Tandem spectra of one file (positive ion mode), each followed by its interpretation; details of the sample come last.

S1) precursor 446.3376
149.0960 (100%) C10H13O+, 150.0684 (7%), 150.1003 (8%), 151.0754 (92%) C9H11O2+, 165.0910 (12%) C10H13O2+, 177.0906 (7%) C11H13O2+,
189.1278 (10%) C13H17O+, 191.1068 (25%) C12H15O2+, 205.1217 (10%) C13H17O2+, 400.3328 (24%) C25H42N3O+, 419.9135 (7%), 422.9679 (8%),
428.3255 (26%) C26H42N3O2+, 446.3373 (60%) C26H44N3O3+ precursor
Best formula C26H43N3O3 as [M+H]+; not identified further. Retention 7.5 min.

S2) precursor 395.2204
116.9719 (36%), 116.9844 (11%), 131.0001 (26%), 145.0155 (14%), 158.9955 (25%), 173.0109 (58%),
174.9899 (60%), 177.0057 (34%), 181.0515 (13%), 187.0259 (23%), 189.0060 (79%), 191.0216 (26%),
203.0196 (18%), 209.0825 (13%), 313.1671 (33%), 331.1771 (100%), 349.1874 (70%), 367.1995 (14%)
Not annotated. Retention 8.1 min.

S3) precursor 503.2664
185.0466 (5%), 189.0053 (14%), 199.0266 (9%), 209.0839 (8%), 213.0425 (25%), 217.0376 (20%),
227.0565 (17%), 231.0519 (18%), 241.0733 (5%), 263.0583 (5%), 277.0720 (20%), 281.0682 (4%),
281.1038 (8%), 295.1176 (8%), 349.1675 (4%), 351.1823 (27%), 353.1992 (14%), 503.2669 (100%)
No confident match or formula. Retention 8.1 min.

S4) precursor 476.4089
76.9386 (5%), 97.8669 (5%), 111.0802 (6%) C7H11O+, 285.2575 (18%) C21H33+, 319.2639 (13%) C21H35O2+, 331.2993 (11%) C23H39O+,
367.2228 (6%), 377.3190 (7%) C28H41+, 395.3309 (42%) C28H43O+, 411.0651 (6%), 413.3413 (96%) C28H45O2+, 431.3514 (100%) C28H47O3+,
432.3504 (8%)
The ion is C30H54NO3+. Confidence 0.99. Retention 8.7 min.

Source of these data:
Sample origin: Rattus norvegicus
Instrument: maXis
This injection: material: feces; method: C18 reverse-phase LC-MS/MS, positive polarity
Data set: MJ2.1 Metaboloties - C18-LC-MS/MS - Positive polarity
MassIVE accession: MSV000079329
